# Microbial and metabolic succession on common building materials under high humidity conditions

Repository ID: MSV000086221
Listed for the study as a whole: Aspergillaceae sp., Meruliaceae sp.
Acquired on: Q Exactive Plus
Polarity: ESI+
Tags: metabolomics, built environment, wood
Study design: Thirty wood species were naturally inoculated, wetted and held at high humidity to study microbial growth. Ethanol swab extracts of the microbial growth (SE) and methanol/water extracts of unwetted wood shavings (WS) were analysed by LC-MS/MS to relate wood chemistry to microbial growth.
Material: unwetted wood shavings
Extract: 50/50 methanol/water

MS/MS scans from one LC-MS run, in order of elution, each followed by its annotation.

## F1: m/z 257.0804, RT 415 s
**over 25%** 95.049 [C6H7O+]; 107.049 [C7H7O+]; 119.049 [C8H7O+]; 123.044 [C7H7O2+]; 135.044 [C8H7O2+]; 161.060 [C10H9O2+ (C5H4O2 lost)]; 257.082 [C15H13O4+ (precursor)]
**up to 25%** 105.033 [C7H5O+]; 147.044 [C9H7O2+]; 149.060 [C9H9O2+]; 163.075; 177.055 [C10H9O3+ (C5H4O lost)]; 195.064; 205.050 [C11H9O4+ (C4H4 lost)]; 211.075 [C14H11O2+ (CH2O2 lost)]; 229.086 [C14H13O3+ (CO lost)]; 239.019; 239.071 [C15H11O3+ (H2O lost)]
-> C15H13O4+; most likely C15H12O4 as [M+H]+. No structure assigned.

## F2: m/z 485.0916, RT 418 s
**over 25%** 153.018 [C7H5O4+]
**up to 25%** 97.028 [C5H5O2+]; 109.028 [C6H5O2+]; 127.039 [C6H7O3+]; 154.022; 171.029 [C7H7O5+]; 261.076
-> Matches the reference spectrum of [3,4,5-trihydroxy-6-(3,4,5-trihydroxybenzoyl)oxyoxan-2-yl]methyl 3,4,5-trihydroxybenzoate. Formula C20H20O14, ion [M+H]+, structure OC1C(COC(=O)c2cc(O)c(O)c(O)c2)OC(OC(=O)c2cc(O)c(O)c(O)c2)C(O)C1O. A positional isomer or stereoisomer could give the same spectrum.

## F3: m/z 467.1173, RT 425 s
**over 25%** 153.018 [C7H5O4+]; 259.060 [C14H11O5+]
**up to 25%** 85.028 [C4H5O2+]; 123.044; 127.039; 149.023 [C8H5O3+]; 203.033 [C11H7O4+]; 231.065 [C13H11O4+]; 260.063; 287.054 [C15H11O6+]
-> [M+H]+ of C21H22O12: Taxifolin 7-glucoside, O=C1c2c(O)cc(OC3OC(CO)C(O)C(O)C3O)cc2OC(c2ccc(O)c(O)c2)C1O, or an isomer much like it.
Chance of each structure for C21H22O12 [M+H]+: 9% Taxifolin 7-glucoside, O=C1c2c(O)cc(OC3OC(CO)C(O)C(O)C3O)cc2OC(c2ccc(O)c(O)c2)C1O; 5% Taxifolin-3-glucoside, O=C1c2c(O)cc(O)cc2OC(c2ccc(O)c(O)c2)C1OC1OC(CO)C(O)C(O)C1O; 4% O=C1c2c(O)cc(O)cc2OC(c2ccc(O)c(OC3OC(CO)C(O)C(O)C3O)c2)C1O; 82% something else

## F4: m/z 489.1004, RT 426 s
**over 25%** 153.018 [C7H5O4+]; 327.047 [C15H12NaO7+]
**up to 25%** 65.080; 79.949; 97.065 [C6H9O+]; 149.060 [C9H9O2+]; 154.021; 155.070 [C8H11O3+]; 177.055 [C10H9O3+]; 183.064 [C9H11O4+]; 185.042 [C6H10NaO5+]; 200.003
-> [M+Na]+ of C21H22O12: Taxifolin 7-glucoside, O=C1c2c(O)cc(OC3OC(CO)C(O)C(O)C3O)cc2OC(c2ccc(O)c(O)c2)C1O, or an isomer much like it. This ion alone may not settle the call.

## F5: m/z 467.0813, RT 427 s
**over 25%** 153.018 [C7H5O4+]; 259.060 [C14H11O5+]
**up to 25%** 85.028 [C4H5O2+]; 97.028; 123.044; 127.039; 149.023 [C8H5O3+]; 203.033 [C11H7O4+]; 231.065 [C13H11O4+]; 260.063; 287.055 [C15H11O6+]
-> Ion formula probably C20H19O13+.

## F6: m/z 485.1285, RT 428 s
**over 25%** 153.018 [C7H5O4+]
**up to 25%** 81.033; 97.028 [C5H5O2+]; 109.028; 127.039 [C6H7O3+]; 154.021; 171.028 [C7H7O5+]; 259.060 [C14H11O5+]; 260.063; 287.054 [C15H11O6+]; 297.060
-> Ion formula C21H25O13+; adduct and structure open. Class: Organooxygen compounds.

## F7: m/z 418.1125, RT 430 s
**over 25%** 227.033 [C13H7O4+]; 283.059 [C16H11O5+]; 309.075 [C18H13O5+]; 337.069 [C19H13O6+ (CH7NO3 lost)]
**up to 25%** 75.026; 153.018 [C7H5O4+]; 201.054; 229.049 [C13H9O4+]; 245.042; 266.058; 281.080; 291.064 [C18H11O4+]; 295.059 [C17H11O5+]; 319.058 [C19H11O5+ (CH9NO4 lost)]; 323.055 [C18H11O6+ (C2H9NO3 lost)]; 338.074; 347.055 [C20H11O6+ (H9NO3 lost)]; 365.066 [C20H13O7+ (2 H2O + NH3 lost)]
-> Ion formula probably C20H20NO9+.

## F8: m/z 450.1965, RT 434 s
**over 25%** 153.018 [C7H5O4+]; 161.059 [C10H9O2+]; 189.091 [C12H13O2+]; 207.101 [C12H15O3+]
**up to 25%** 80.944; 137.023 [C7H5O3+]; 137.059; 161.096 [C11H13O+]; 163.075; 179.070; 208.104
-> Ion formula probably C19H32NO11+.

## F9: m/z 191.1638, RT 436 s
**over 25%** 59.049 [C3H7O+]; 105.963
**up to 25%** 57.070 [C4H9+]; 73.065 [C4H9O+]; 101.060 [C5H9O2+ (C5H14O lost)]; 119.049; 125.964; 149.023; 149.952; 154.966; 174.055
-> C10H23O3+; most likely C10H22O3 as [M+H]+. No structure assigned. Class: Organooxygen compounds.
Chance of each structure for C10H22O3 [M+H]+: 20% 1-(1-butoxypropan-2-yloxy)propan-2-ol, CCCCOCC(C)OCC(C)O; 4% 2-(2-butoxypropoxy)propan-1-ol, CCCCOC(C)COC(C)CO; 76% something else

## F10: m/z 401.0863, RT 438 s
**over 25%** 153.018 [C7H5O4+]; 227.033 [C13H7O4+]; 283.060 [C16H11O5+]; 291.065 [C18H11O4+]; 295.060 [C17H11O5+]; 309.075 [C18H13O5+ (C2H4O4 lost)]; 319.059 [C19H11O5+ (CH6O4 lost)]; 337.069 [C19H13O6+ (CH2O2 + H2O lost)]
**up to 25%** 158.072; 199.039 [C12H7O3+]; 201.053 [C12H9O3+]; 217.050 [C12H9O4+]; 266.057 [C16H10O4+•]; 267.066 [C16H11O4+]; 323.053; 338.070; 369.405
-> Ion formula C20H17O9+; adduct and structure open.

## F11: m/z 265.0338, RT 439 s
**over 25%** 177.090; 219.029 [C11H7O5+ (CH2O2 lost)]; 247.023 [C12H7O6+ (H2O lost)]; 265.034 [C12H9O7+ (precursor)]
**up to 25%** 50.029; 75.937; 100.936; 123.044; 159.080; 167.883; 190.828; 221.046
-> Ion formula C12H9O7+; adduct and structure open.

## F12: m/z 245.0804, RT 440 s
**over 25%** 107.049 [C7H7O+]; 135.044 [C8H7O2+]; 245.081 [C14H13O4+ (precursor)]
**up to 25%** 63.941; 80.058; 109.101; 111.044 [C6H7O2+]; 123.044 [C7H7O2+]; 136.052; 137.059 [C8H9O2+]; 199.076 [C13H11O2+ (CH2O2 lost)]; 217.085 [C13H13O3+ (CO lost)]; 227.071 [C14H11O3+ (H2O lost)]
-> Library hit: piceatannol; C14H12O4; [M+H]+; Oc1cc(O)cc(C=Cc2ccc(O)c(O)c2)c1. (Stilbenes)

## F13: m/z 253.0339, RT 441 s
**over 25%** 179.034 [C9H7O4+ (C2H2O3 lost)]; 207.028 [C10H7O5+ (CH2O2 lost)]; 235.024 [C11H7O6+ (H2O lost)]; 253.034 [C11H9O7+ (precursor)]
**up to 25%** 55.027; 121.060; 187.076; 188.024; 197.117; 217.012
-> C11H9O7+; most likely C11H8O7 as [M+H]+. No structure assigned.

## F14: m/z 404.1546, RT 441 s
**over 25%** 179.070 [C10H11O3+]
**up to 25%** 61.908; 93.885; 127.846; 153.018 [C7H5O4+]; 180.075; 207.065 [C11H11O4+]; 221.809; 225.075 [C11H13O5+]; 325.367
-> Ion formula C17H26NO10+; adduct and structure open.
Chance of each structure for C17H22O10 [M+NH4]+: 20% CC(CC(=O)O)C(=O)c1cccc(OC2OC(CO)C(O)C(O)C2O)c1O; 80% something else

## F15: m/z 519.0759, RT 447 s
**over 25%** 153.018 [C7H5O4+]
**up to 25%** 60.961; 64.012; 149.044 [C5H9O5+]; 154.022; 279.048 [C11H12NaO7+]; 281.051 [C9H13O10+]; 299.061 [C9H15O11+]; 349.053 [C14H14NaO9+]; 367.064; 418.507; 478.533
-> C21H20NaO14+; most likely C21H20O14 as [M+Na]+. No structure assigned.
Chance of each structure for C21H20O14 [M+Na]+: 6% 3,4-di-O-galloylquinic acid, O=C(OC1CC(O)(C(=O)O)CC(O)C1OC(=O)c1cc(O)c(O)c(O)c1)c1cc(O)c(O)c(O)c1; 4% O=C(OC1CC(O)(C(=O)O)CC(OC(=O)c2cc(O)c(O)c(O)c2)C1O)c1cc(O)c(O)c(O)c1; 90% something else

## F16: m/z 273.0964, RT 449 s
**over 25%** 123.044 [C7H7O2+]; 135.044 [C8H7O2+]; 139.039 [C7H7O3+]; 140.047 [C7H8O3+•]; 155.070 [C8H11O3+]; 184.036 [C8H8O5+•]; 199.059 [C9H11O5+ (C3H6O2 lost)]; 215.070
**up to 25%** 95.049 [C6H7O+]; 107.049 [C7H7O+]; 111.044 [C6H7O2+]; 137.060 [C8H9O2+]; 153.018 [C7H5O4+]; 163.038 [C9H7O3+]; 181.049 [C9H9O4+ (C3H8O3 lost)]; 225.054; 243.064; 245.081
-> C12H17O7+; most likely C12H16O7 as [M+H]+. No structure assigned. Class: Benzene and substituted derivatives.
Chance of each structure for C12H16O7 [M+H]+: 13% COc1cc(C(=O)O)cc(OC)c1OCC(O)CO (in silico); 10% 2,3-dihydroxypropyl 4-hydroxy-3,5-dimethoxybenzoate, COc1cc(C(=O)OCC(O)CO)cc(OC)c1O; 10% COc1cc(C(=O)OC(CO)CO)cc(OC)c1O; 3% COc1cc(C(=O)O)cc(OC)c1OC(CO)CO (in silico); 64% something else

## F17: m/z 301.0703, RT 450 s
**over 25%** 191.034 [C10H7O4+]; 283.059 [C16H11O5+ (H2O lost)]
**up to 25%** 123.044 [C7H7O2+]; 135.080; 137.023 [C7H5O3+]; 153.019 [C7H5O4+]; 163.038 [C9H7O3+]; 175.075; 192.038; 227.070 [C14H11O3+ (C2H2O3 lost)]; 237.054; 239.070 [C15H11O3+ (CH2O3 lost)]; 247.133; 255.064 [C15H11O4+ (CH2O2 lost)]; 265.050 [C16H9O4+ (2 H2O lost)]; 265.144; 284.063; 301.069 [C16H13O6+ (precursor)]
-> Ion formula C16H13O6+; adduct and structure open.

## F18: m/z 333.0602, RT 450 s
**over 25%** 149.060 [C9H9O2+]; 153.018 [C7H5O4+]; 297.039 [C16H9O6+ (2 H2O lost)]
**up to 25%** 98.984; 127.039 [C6H7O3+]; 135.044 [C8H7O2+]; 137.024 [C7H5O3+]; 139.039 [C7H7O3+]; 154.021; 171.029 [C7H7O5+]; 241.050 [C14H9O4+ (C2H4O4 lost)]; 245.044 [C13H9O5+ (C3H4O3 lost)]; 269.043 [C15H9O5+ (CH2O2 + H2O lost)]; 271.061 [C15H11O5+ (CH2O3 lost)]; 273.006; 273.040; 287.055 [C15H11O6+ (CH2O2 lost)]; 315.050 [C16H11O7+ (H2O lost)]
-> Ion formula C16H13O8+; adduct and structure open.

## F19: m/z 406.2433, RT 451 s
**over 25%** 107.085 [C8H11+]; 133.101 [C10H13+]; 135.117 [C10H15+]; 153.091 [C9H13O2+]; 191.143 [C13H19O+]; 209.153 [C13H21O2+]
**up to 25%** 111.080 [C7H11O+]; 113.059 [C6H9O2+]; 121.101 [C9H13+]; 127.075 [C7H11O2+]; 131.085 [C10H11+]; 149.132 [C11H17+]; 151.111 [C10H15O+]; 153.018 [C7H5O4+]; 163.148 [C12H19+]; 167.070 [C9H11O3+]; 173.132 [C13H17+]; 209.117 [C12H17O3+]
-> C19H36NO8+; most likely C19H32O8 as [M+NH4]+. No structure assigned.

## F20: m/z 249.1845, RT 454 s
**over 25%** 118.078 [C9H10+•]; 161.096 [C11H13O+ (C5H12O lost)]
**up to 25%** 159.081; 160.124; 162.099; 176.120
-> Ion formula C16H25O2+; adduct and structure open. May be an in-source fragment.

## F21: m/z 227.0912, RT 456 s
**over 25%** 140.047 [C7H8O3+•]; 151.039 [C8H7O3+ (C3H8O2 lost)]; 155.070 [C8H11O3+ (C3H4O2 lost)]; 181.049 [C9H9O4+ (C2H6O lost)]; 209.045; 209.081 [C11H13O4+ (H2O lost)]
**up to 25%** 73.028 [C3H5O2+]; 123.044 [C7H7O2+]; 125.096 [C8H13O+]; 139.039 [C7H7O3+ (C4H8O2 lost)]; 145.929; 149.133; 160.990; 163.940; 165.021; 167.070 [C9H11O3+ (C2H4O2 lost)]; 174.025; 179.002
-> C11H15O5+; most likely C11H14O5 as [M+H]+. No structure assigned.
Chance of each structure for C11H14O5 [M+H]+: 18% COc1cc(C(=O)CCO)cc(OC)c1O; 82% something else

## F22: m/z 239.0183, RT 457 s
**over 25%** 165.018 [C8H5O4+ (C2H2O3 lost)]; 193.013 [C9H5O5+ (CH2O2 lost)]; 239.018 [C10H7O7+ (precursor)]
**up to 25%** 59.049; 105.033 [C7H5O+]; 137.023; 163.075; 194.016
-> Ion formula C10H7O7+; adduct and structure open.

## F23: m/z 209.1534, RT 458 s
**over 25%** 59.049 [C3H7O+]; 73.065 [C4H9O+]; 84.960; 93.070 [C7H9+]; 95.085 [C7H11+]; 107.085 [C8H11+]; 121.065 [C8H9O+ (C5H12O lost)]; 121.101 [C9H13+ (C4H8O2 lost)]; 125.096 [C8H13O+ (C5H8O lost)]; 131.086 [C10H11+ (C3H10O2 lost)]; 149.059; 149.096 [C10H13O+ (C3H8O lost)]; 151.112 [C10H15O+ (C3H6O lost)]; 177.055; 181.050; 191.070; 191.144 [C13H19O+ (H2O lost)]; 209.154 [C13H21O2+ (precursor)]
-> Ion formula C13H21O2+; adduct and structure open.

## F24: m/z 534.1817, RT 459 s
**over 25%** 90.055 [C3H8NO2+]; 153.018 [C7H5O4+]; 202.107 [C9H16NO4+]; 220.118 [C9H18NO5+]
**up to 25%** 72.044 [C3H6NO+]; 75.026; 127.039; 171.029; 184.097 [C9H14NO3+]; 221.120
-> Ion formula C22H32NO14+; adduct and structure open.

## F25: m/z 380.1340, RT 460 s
**over 25%** 123.044 [C7H7O2+]; 139.039 [C7H7O3+]; 163.039 [C9H7O3+]; 165.055 [C9H9O3+]; 193.049 [C10H9O4+]; 211.060 [C10H11O5+]
**up to 25%** 124.048; 147.044 [C9H7O2+]; 151.039; 153.019 [C7H5O4+]; 177.054 [C10H9O3+]; 181.049 [C9H9O4+]; 187.991; 189.055 [C11H9O3+]; 195.065 [C10H11O4+]; 205.049 [C11H9O4+]; 207.065 [C11H11O4+]; 327.085 [C18H15O6+ (2 H2O + NH3 lost)]
-> C18H22NO8+; most likely C18H18O8 as [M+NH4]+. No structure assigned. Class: Flavonoids.

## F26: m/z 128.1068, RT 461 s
**over 25%** 55.054 [C4H7+ (C3H7NO lost)]; 69.070 [C5H9+ (C2H5NO lost)]; 83.085 [C6H11+ (CH3NO lost)]; 111.080 [C7H11O+ (NH3 lost)]; 128.107 [C7H14NO+ (precursor)]
**up to 25%** 57.070; 59.049 [C3H7O+ (C4H7N lost)]; 67.054 [C5H7+ (C2H7NO lost)]; 71.049 [C4H7O+ (C3H7N lost)]; 81.070 [C6H9+ (CH5NO lost)]; 82.073; 83.049 [C5H7O+ (C2H7N lost)]; 84.089; 100.075 [C5H10NO+ (C2H4 lost)]; 101.060; 109.065; 109.101; 119.000
-> Ion formula C7H14NO+; adduct and structure open.

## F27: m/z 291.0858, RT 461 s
**over 25%** 123.044 [C7H7O2+]; 139.039 [C7H7O3+]
**up to 25%** 95.049 [C6H7O+]; 119.049 [C8H7O+]; 140.042; 147.044 [C9H7O2+]; 151.039 [C8H7O3+]; 161.059 [C10H9O2+]; 165.054 [C9H9O3+]; 179.070 [C10H11O3+]; 207.065 [C11H11O4+ (C4H4O2 lost)]
-> C15H14O6, seen as [M+H]+. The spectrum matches epicatechin, Oc1cc(O)c2c(c1)OC(c1ccc(O)c(O)c1)C(O)C2 (MSI level 2). The isomer 3`,4,4`,5,7-Pentahydroxyflavan (Oc1cc(O)c2c(c1)OC(c1ccc(O)c(O)c1)CC2O) fits about as well. Class: Flavonoids.

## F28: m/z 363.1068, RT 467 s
**over 25%** 123.044 [C7H7O2+]; 147.044 [C9H7O2+]; 153.018 [C7H5O4+]; 163.039 [C9H7O3+]; 165.054 [C9H9O3+]; 193.049 [C10H9O4+]
**up to 25%** 75.026; 88.868; 128.102; 131.971; 139.039 [C7H7O3+]; 161.060 [C10H9O2+]; 176.821; 207.064 [C11H11O4+]
-> C18H19O8+; most likely C18H18O8 as [M+H]+. No structure assigned.
Chance of each structure for C18H18O8 [M+H]+: 9% O=C(O)CCc1c(O)cc(O)c2c1OC(c1ccc(O)c(O)c1)C(O)C2 (in silico); 6% COC(=O)Cc1c(O)cc(O)c2c1OC(c1ccc(O)c(O)c1)C(O)C2; 85% something else

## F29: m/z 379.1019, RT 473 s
**over 25%** 283.060 [C16H11O5+ (C2H8O4 lost)]; 311.054 [C17H11O6+ (CH8O3 lost)]
**up to 25%** 123.044 [C7H7O2+]; 153.018 [C7H5O4+]; 157.083; 163.038; 193.049; 195.028; 205.048; 237.055 [C15H9O3+]; 255.064 [C15H11O4+]; 265.050 [C16H9O4+]; 269.045; 275.074; 279.030; 312.058; 343.082 [C18H15O7+ (2 H2O lost)]; 356.058
-> Ion formula probably C18H19O9+.
